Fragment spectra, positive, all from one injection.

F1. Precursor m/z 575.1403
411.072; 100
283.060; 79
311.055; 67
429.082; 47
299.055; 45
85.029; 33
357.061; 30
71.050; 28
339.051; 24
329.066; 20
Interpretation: Likely formula C27H26O14 ([M+H]+, ion C27H27O14+). Likely class: Flavonoids. tR 534 s.
Peak assignments: 71.050 C4H7O+; 85.029 C4H5O2+; 283.060 C16H11O5+; 299.055 C16H11O6+; 311.055 C17H11O6+; 329.066 C17H13O7+; 339.051 C18H11O7+; 357.061 C18H13O8+; 411.072 C21H15O9+; 429.082 C21H17O10+

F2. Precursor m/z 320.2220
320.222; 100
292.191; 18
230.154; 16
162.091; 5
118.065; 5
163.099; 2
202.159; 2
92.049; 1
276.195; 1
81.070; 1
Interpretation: Composition C19H30NO3+; not identified further. tR 535 s.
Peak assignments: 81.070 C6H9+; 92.049 C6H6N+; 118.065 C8H8N+; 162.091 C10H12NO+; 163.099 C10H13NO+•; 202.159 C14H20N+; 230.154 C15H20NO+; 276.195 C17H26NO2+; 292.191 C17H26NO3+; 320.222 C19H30NO3+ precursor

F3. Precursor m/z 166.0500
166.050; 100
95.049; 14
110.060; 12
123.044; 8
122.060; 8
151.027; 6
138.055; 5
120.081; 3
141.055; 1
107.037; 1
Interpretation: Formula C8H7NO3, ion [M+H]+. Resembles Coixol (COc1ccc2[nH]c(=O)oc2c1) but not peak for peak; possibly an isomer. (Organoheterocyclic compounds > Benzoxazoles). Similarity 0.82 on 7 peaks. tR 536 s.
Peak assignments: 95.049 C6H7O+; 110.060 C6H8NO+; 122.060 C7H8NO+; 123.044 C7H7O2+; 138.055 C7H8NO2+; 151.027 C7H5NO3+•; 166.050 C8H8NO3+ precursor

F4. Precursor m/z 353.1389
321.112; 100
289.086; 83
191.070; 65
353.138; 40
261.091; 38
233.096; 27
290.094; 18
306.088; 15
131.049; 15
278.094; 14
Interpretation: Composition C21H21O5+; not identified further. tR 537 s.
Peak assignments: 131.049 C9H7O+; 191.070 C11H11O3+; 233.096 C17H13O+; 261.091 C18H13O2+; 278.094 C18H14O3+•; 289.086 C19H13O3+; 290.094 C19H14O3+•; 306.088 C19H14O4+•; 321.112 C20H17O4+; 353.138 C21H21O5+ precursor

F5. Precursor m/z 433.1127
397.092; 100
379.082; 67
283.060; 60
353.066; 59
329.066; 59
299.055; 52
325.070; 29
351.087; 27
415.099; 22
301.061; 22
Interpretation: Composition C21H21O10+; not identified further. Likely class: Flavonoids. tR 539 s.
Peak assignments: 283.060 C16H11O5+; 299.055 C16H11O6+; 325.070 C18H13O6+; 329.066 C17H13O7+; 351.087 C20H15O6+; 353.066 C19H13O7+; 379.082 C21H15O7+; 397.092 C21H17O8+

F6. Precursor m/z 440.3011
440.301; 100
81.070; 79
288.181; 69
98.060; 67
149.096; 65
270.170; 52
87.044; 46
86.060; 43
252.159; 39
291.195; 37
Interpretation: Composition C24H42NO6+; not identified further. tR 541 s.
Peak assignments: 81.070 C6H9+; 86.060 C4H8NO+; 87.044 C4H7O2+; 98.060 C5H8NO+; 149.096 C10H13O+; 252.159 C14H22NO3+; 270.170 C14H24NO4+; 288.181 C14H26NO5+; 291.195 C18H27O3+; 440.301 C24H42NO6+ precursor

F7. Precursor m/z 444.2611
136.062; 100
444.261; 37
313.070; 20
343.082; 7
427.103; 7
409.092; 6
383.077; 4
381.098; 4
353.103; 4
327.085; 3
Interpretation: No annotation. tR 541 s.

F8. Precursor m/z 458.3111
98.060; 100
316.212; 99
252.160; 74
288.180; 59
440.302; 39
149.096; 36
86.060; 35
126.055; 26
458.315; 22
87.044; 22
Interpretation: Composition C24H44NO7+; not identified further. tR 541 s.
Peak assignments: 86.060 C4H8NO+; 87.044 C4H7O2+; 98.060 C5H8NO+; 126.055 C6H8NO2+; 149.096 C10H13O+; 252.160 C14H22NO3+; 288.180 C14H26NO5+; 316.212 C16H30NO5+; 440.302 C24H42NO6+; 458.315 C24H44NO7+ precursor

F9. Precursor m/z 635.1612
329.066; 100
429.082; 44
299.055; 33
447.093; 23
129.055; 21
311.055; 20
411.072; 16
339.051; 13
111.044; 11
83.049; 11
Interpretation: Likely formula C29H30O16 ([M+H]+, ion C29H31O16+). Likely class: Flavonoids. tR 543 s.
Peak assignments: 83.049 C5H7O+; 111.044 C6H7O2+; 129.055 C6H9O3+; 299.055 C16H11O6+; 311.055 C17H11O6+; 329.066 C17H13O7+; 339.051 C18H11O7+; 411.072 C21H15O9+; 429.082 C21H17O10+; 447.093 C21H19O11+

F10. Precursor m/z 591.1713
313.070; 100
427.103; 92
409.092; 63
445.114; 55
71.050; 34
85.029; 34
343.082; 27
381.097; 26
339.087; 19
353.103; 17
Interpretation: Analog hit: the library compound | CC1OC(c2c(O)cc3oc(-c4ccc(O)cc4)cc(=O)c3c2O)C(OC2OC(C)C(O)C(O)C2O)C(O)C1=O | [M+H]+ | delta +30.0106 | +CH2O. Formula C28H30O14, [M+H]+. The scaffold is a hypothesis. tR 543 s.
Peak assignments: 71.050 C4H7O+; 85.029 C4H5O2+; 313.070 C17H13O6+; 339.087 C19H15O6+; 343.082 C18H15O7+; 353.103 C20H17O6+; 381.097 C21H17O7+; 409.092 C22H17O8+; 427.103 C22H19O9+; 445.114 C22H21O10+

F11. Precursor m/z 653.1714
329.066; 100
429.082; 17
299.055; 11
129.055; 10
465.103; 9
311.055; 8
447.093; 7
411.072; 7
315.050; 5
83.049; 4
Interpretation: Likely formula C29H32O17 ([M+H]+, ion C29H33O17+). tR 545 s.
Peak assignments: 83.049 C5H7O+; 129.055 C6H9O3+; 299.055 C16H11O6+; 311.055 C17H11O6+; 315.050 C16H11O7+; 329.066 C17H13O7+; 411.072 C21H15O9+; 429.082 C21H17O10+; 447.093 C21H19O11+; 465.103 C21H21O12+

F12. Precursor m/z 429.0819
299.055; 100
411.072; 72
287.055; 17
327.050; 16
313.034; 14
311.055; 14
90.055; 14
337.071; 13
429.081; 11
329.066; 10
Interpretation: Composition C21H17O10+; not identified further. Likely class: Flavonoids. Possibly an in-source product of F9. tR 546 s.
Peak assignments: 287.055 C15H11O6+; 299.055 C16H11O6+; 311.055 C17H11O6+; 313.034 C16H9O7+; 327.050 C17H11O7+; 329.066 C17H13O7+; 337.071 C19H13O6+; 411.072 C21H15O9+; 429.081 C21H17O10+ precursor

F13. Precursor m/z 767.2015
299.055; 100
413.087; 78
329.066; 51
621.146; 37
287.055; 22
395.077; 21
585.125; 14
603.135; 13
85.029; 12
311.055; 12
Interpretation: Likely formula C34H38O20 ([M+H]+, ion C34H39O20+). Likely class: Flavonoids. tR 546 s.
Peak assignments: 85.029 C4H5O2+; 287.055 C15H11O6+; 299.055 C16H11O6+; 311.055 C17H11O6+; 329.066 C17H13O7+; 395.077 C21H15O8+; 413.087 C21H17O9+; 585.125 C28H25O14+; 603.135 C28H27O15+; 621.146 C28H29O16+

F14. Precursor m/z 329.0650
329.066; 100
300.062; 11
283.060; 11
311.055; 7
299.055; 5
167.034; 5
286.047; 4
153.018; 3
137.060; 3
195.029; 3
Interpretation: Likely formula C17H12O7 ([M+H]+, ion C17H13O7+). tR 548 s.
Peak assignments: 153.018 C7H5O4+; 167.034 C8H7O4+; 195.029 C9H7O5+; 283.060 C16H11O5+; 286.047 C15H10O6+•; 299.055 C16H11O6+; 300.062 C16H12O6+•; 311.055 C17H11O6+; 329.066 C17H13O7+ precursor

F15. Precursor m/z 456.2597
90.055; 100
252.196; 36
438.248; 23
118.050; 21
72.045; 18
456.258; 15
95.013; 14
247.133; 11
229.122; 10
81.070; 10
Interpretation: Tentative composition C23H38NO8+. tR 548 s.
Peak assignments: 72.045 C3H6NO+; 81.070 C6H9+; 90.055 C3H8NO2+; 95.013 C5H3O2+; 118.050 C4H8NO3+; 229.122 C15H17O2+; 247.133 C15H19O3+; 252.196 C15H26NO2+; 438.248 C23H36NO7+; 456.258 C23H38NO8+ precursor

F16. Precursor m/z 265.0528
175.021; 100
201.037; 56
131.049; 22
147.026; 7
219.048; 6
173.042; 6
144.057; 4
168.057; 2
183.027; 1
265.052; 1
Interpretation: Composition C13H13O4S+; not identified further. Likely class: Naphthalenes. tR 548 s.
Peak assignments: 131.049 C9H7O+; 147.026 C9H7S+; 173.042 C11H9S+; 175.021 C10H7OS+; 201.037 C12H9OS+; 219.048 C12H11O2S+; 265.052 C13H13O4S+ precursor

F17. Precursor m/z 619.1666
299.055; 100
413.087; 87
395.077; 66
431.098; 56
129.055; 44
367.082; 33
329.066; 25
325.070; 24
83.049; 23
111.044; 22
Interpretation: Likely formula C29H30O15 ([M+H]+, ion C29H31O15+). Likely class: Flavonoids. tR 549 s.
Structure candidates for C29H30O15 [M+H]+, most likely first: CC(=O)OC1C(O)C(C)OC(OC2C(=O)C(O)C(C)OC2c2c(O)cc3oc(-c4ccc(O)c(O)c4)cc(=O)c3c2O)C1O (in silico) (0.12); CC(=O)OC1C(C)OC(OC2C(=O)C(O)C(C)OC2c2c(O)cc3oc(-c4ccc(O)c(O)c4)cc(=O)c3c2O)C(O)C1O (in silico) (0.03); none of these (0.85)
Peak assignments: 83.049 C5H7O+; 111.044 C6H7O2+; 129.055 C6H9O3+; 299.055 C16H11O6+; 325.070 C18H13O6+; 329.066 C17H13O7+; 367.082 C20H15O7+; 395.077 C21H15O8+; 413.087 C21H17O9+; 431.098 C21H19O10+

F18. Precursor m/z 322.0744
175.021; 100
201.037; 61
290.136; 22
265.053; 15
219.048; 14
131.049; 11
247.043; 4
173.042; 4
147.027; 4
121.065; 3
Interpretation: Composition C15H16NO5S+; not identified further. tR 550 s.
Peak assignments: 131.049 C9H7O+; 175.021 C10H7OS+; 201.037 C12H9OS+; 219.048 C12H11O2S+; 247.043 C13H11O3S+; 265.053 C13H13O4S+

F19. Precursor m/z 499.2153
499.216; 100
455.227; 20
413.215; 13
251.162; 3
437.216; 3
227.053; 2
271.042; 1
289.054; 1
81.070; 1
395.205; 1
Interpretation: Likely formula C22H36O11 ([M+Na]+, ion C22H36NaO11+). tR 551 s.
Peak assignments: 227.053 C8H12NaO6+; 251.162 C13H24NaO3+; 271.042 C9H12NaO8+; 289.054 C9H14NaO9+; 413.215 C19H34NaO8+; 437.216 C21H34NaO8+; 455.227 C21H36NaO9+; 499.216 C22H36NaO11+ precursor

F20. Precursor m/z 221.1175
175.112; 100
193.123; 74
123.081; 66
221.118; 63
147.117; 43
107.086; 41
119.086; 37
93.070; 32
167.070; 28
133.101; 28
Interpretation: Composition C13H17O3+; not identified further. tR 551 s.
Peak assignments: 93.070 C7H9+; 107.086 C8H11+; 119.086 C9H11+; 123.081 C8H11O+; 133.101 C10H13+; 147.117 C11H15+; 167.070 C9H11O3+; 175.112 C12H15O+; 193.123 C12H17O2+; 221.118 C13H17O3+ precursor

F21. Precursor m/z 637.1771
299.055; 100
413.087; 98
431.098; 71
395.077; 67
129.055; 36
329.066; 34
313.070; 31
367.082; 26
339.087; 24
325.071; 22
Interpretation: Likely formula C29H32O16 ([M+H]+, ion C29H33O16+). tR 552 s.
Peak assignments: 129.055 C6H9O3+; 299.055 C16H11O6+; 313.070 C17H13O6+; 325.071 C18H13O6+; 329.066 C17H13O7+; 339.087 C19H15O6+; 367.082 C20H15O7+; 395.077 C21H15O8+; 413.087 C21H17O9+; 431.098 C21H19O10+

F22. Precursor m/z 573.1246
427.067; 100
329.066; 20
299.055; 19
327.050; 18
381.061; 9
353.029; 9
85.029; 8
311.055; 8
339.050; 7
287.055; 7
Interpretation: Composition C27H25O14+; not identified further. Likely class: Flavonoids. tR 553 s.
Peak assignments: 85.029 C4H5O2+; 287.055 C15H11O6+; 299.055 C16H11O6+; 311.055 C17H11O6+; 327.050 C17H11O7+; 329.066 C17H13O7+; 339.050 C18H11O7+; 381.061 C20H13O8+; 427.067 C21H15O10+

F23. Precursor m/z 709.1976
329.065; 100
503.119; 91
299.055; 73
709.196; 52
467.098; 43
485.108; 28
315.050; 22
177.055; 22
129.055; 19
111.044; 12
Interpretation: Likely formula C32H36O18 ([M+H]+, ion C32H37O18+). tR 553 s.
Peak assignments: 111.044 C6H7O2+; 129.055 C6H9O3+; 177.055 C10H9O3+; 299.055 C16H11O6+; 315.050 C16H11O7+; 329.065 C17H13O7+; 467.098 C24H19O10+; 485.108 C24H21O11+; 503.119 C24H23O12+; 709.196 C32H37O18+ precursor

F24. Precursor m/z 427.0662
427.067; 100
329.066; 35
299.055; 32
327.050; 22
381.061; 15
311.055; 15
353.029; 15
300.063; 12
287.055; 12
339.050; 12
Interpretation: Composition C21H15O10+; not identified further. Possibly an in-source product of F22. tR 553 s.
Peak assignments: 287.055 C15H11O6+; 299.055 C16H11O6+; 300.063 C16H12O6+•; 311.055 C17H11O6+; 327.050 C17H11O7+; 329.066 C17H13O7+; 339.050 C18H11O7+; 381.061 C20H13O8+; 427.067 C21H15O10+ precursor

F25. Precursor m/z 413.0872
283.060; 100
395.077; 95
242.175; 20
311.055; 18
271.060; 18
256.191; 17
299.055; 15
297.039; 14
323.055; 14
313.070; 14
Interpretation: Composition C21H17O9+; not identified further. Possibly formed in the source. May be an in-source fragment of F21. tR 554 s.
Peak assignments: 271.060 C15H11O5+; 283.060 C16H11O5+; 297.039 C16H9O6+; 299.055 C16H11O6+; 311.055 C17H11O6+; 313.070 C17H13O6+; 323.055 C18H11O6+; 395.077 C21H15O8+

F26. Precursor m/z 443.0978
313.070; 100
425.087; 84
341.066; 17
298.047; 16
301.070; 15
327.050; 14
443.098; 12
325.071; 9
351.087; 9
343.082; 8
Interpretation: Composition C22H19O10+; not identified further. Likely class: Flavonoids. tR 554 s.
Peak assignments: 298.047 C16H10O6+•; 301.070 C16H13O6+; 313.070 C17H13O6+; 325.071 C18H13O6+; 327.050 C17H11O7+; 341.066 C18H13O7+; 343.082 C18H15O7+; 351.087 C20H15O6+; 425.087 C22H17O9+; 443.098 C22H19O10+ precursor

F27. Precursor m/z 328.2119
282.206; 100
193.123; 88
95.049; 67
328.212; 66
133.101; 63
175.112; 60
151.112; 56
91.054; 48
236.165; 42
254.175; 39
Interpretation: Composition C17H30NO5+; not identified further. tR 557 s.
Peak assignments: 91.054 C7H7+; 95.049 C6H7O+; 133.101 C10H13+; 151.112 C10H15O+; 175.112 C12H15O+; 193.123 C12H17O2+; 236.165 C14H22NO2+; 254.175 C14H24NO3+; 282.206 C16H28NO3+; 328.212 C17H30NO5+ precursor

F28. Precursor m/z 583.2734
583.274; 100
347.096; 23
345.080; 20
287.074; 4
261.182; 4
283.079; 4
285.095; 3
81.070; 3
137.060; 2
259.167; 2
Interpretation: Likely formula C27H44O12 ([M+Na]+, ion C27H44NaO12+). tR 557 s.
Peak assignments: 81.070 C6H9+; 137.060 C8H9O2+; 259.167 C15H24NaO2+; 261.182 C15H26NaO2+; 283.079 C11H16NaO7+; 285.095 C11H18NaO7+; 287.074 C10H16NaO8+; 345.080 C12H18NaO10+; 347.096 C12H20NaO10+; 583.274 C27H44NaO12+ precursor

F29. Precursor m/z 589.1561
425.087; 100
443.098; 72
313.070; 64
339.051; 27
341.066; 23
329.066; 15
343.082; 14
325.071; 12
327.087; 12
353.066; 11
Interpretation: Likely formula C28H28O14 ([M+H]+, ion C28H29O14+). Likely class: Flavonoids. tR 559 s.
Peak assignments: 313.070 C17H13O6+; 325.071 C18H13O6+; 327.087 C18H15O6+; 329.066 C17H13O7+; 339.051 C18H11O7+; 341.066 C18H13O7+; 343.082 C18H15O7+; 353.066 C19H13O7+; 425.087 C22H17O9+; 443.098 C22H19O10+

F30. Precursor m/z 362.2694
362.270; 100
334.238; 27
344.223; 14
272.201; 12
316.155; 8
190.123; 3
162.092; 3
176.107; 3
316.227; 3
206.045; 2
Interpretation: Composition C22H36NO3+; not identified further. tR 559 s.
Peak assignments: 162.092 C10H12NO+; 176.107 C11H14NO+; 190.123 C12H16NO+; 272.201 C18H26NO+; 316.227 C20H30NO2+; 334.238 C20H32NO3+; 362.270 C22H36NO3+ precursor

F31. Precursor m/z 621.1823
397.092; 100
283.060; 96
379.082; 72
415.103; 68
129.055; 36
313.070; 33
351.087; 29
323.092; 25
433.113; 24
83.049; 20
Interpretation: Likely formula C29H32O15 ([M+H]+, ion C29H33O15+). tR 563 s.
Peak assignments: 83.049 C5H7O+; 129.055 C6H9O3+; 283.060 C16H11O5+; 313.070 C17H13O6+; 323.092 C19H15O5+; 351.087 C20H15O6+; 379.082 C21H15O7+; 397.092 C21H17O8+; 415.103 C21H19O9+; 433.113 C21H21O10+

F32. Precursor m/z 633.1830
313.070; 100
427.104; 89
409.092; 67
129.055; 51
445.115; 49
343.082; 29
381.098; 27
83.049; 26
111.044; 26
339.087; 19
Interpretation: Likely formula C30H32O15 ([M+H]+, ion C30H33O15+). Likely class: Flavonoids. tR 563 s.
Peak assignments: 83.049 C5H7O+; 111.044 C6H7O2+; 129.055 C6H9O3+; 313.070 C17H13O6+; 339.087 C19H15O6+; 343.082 C18H15O7+; 381.098 C21H17O7+; 409.092 C22H17O8+; 427.104 C22H19O9+; 445.115 C22H21O10+

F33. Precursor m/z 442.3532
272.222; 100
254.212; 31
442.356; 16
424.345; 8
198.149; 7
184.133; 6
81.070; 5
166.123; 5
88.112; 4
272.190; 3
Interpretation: Tentative composition C25H48NO5+. tR 564 s.
Peak assignments: 81.070 C6H9+; 88.112 C5H14N+; 166.123 C10H16NO+; 184.133 C10H18NO2+; 198.149 C11H20NO2+; 254.212 C15H28NO2+; 272.222 C15H30NO3+; 442.356 C25H48NO5+ precursor

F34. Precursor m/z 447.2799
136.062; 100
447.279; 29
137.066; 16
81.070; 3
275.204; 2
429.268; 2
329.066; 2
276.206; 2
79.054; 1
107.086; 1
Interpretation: Not annotated. tR 564 s.

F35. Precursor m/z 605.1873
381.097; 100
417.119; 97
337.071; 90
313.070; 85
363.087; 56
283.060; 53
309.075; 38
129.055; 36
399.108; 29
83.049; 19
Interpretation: Likely formula C29H32O14 ([M+H]+, ion C29H33O14+). Likely class: Flavonoids. tR 564 s.
Peak assignments: 83.049 C5H7O+; 129.055 C6H9O3+; 283.060 C16H11O5+; 309.075 C18H13O5+; 313.070 C17H13O6+; 337.071 C19H13O6+; 363.087 C21H15O6+; 381.097 C21H17O7+; 399.108 C21H19O8+; 417.119 C21H21O9+

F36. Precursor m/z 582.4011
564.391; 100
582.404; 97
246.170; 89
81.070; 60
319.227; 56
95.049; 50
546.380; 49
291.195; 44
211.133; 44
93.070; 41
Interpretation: Composition C32H56NO8+; not identified further. tR 565 s.
Peak assignments: 81.070 C6H9+; 93.070 C7H9+; 95.049 C6H7O+; 211.133 C12H19O3+; 246.170 C12H24NO4+; 291.195 C18H27O3+; 319.227 C20H31O3+; 546.380 C32H52NO6+; 564.391 C32H54NO7+; 582.404 C32H56NO8+ precursor

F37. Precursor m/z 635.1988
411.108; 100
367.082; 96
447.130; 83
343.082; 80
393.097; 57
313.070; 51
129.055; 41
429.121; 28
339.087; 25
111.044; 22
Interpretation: Likely formula C30H34O15 ([M+H]+, ion C30H35O15+). Likely class: Flavonoids. tR 567 s.
Peak assignments: 111.044 C6H7O2+; 129.055 C6H9O3+; 313.070 C17H13O6+; 339.087 C19H15O6+; 343.082 C18H15O7+; 367.082 C20H15O7+; 393.097 C22H17O7+; 411.108 C22H19O8+; 447.130 C22H23O10+

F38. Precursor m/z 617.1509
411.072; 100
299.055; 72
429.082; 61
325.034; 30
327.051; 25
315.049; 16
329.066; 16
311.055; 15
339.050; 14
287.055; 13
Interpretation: Likely formula C29H28O15 ([M+H]+, ion C29H29O15+). Likely class: Flavonoids. tR 567 s.
Peak assignments: 287.055 C15H11O6+; 299.055 C16H11O6+; 311.055 C17H11O6+; 315.049 C16H11O7+; 325.034 C17H9O7+; 327.051 C17H11O7+; 329.066 C17H13O7+; 339.050 C18H11O7+; 411.072 C21H15O9+; 429.082 C21H17O10+

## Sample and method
Study organism: Solanum lycopersicum
Instrument: Q Exactive
Method: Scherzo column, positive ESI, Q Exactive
Extract: methanol-water (1:1)
Title: Tomato Endophyte Positive Mode
MassIVE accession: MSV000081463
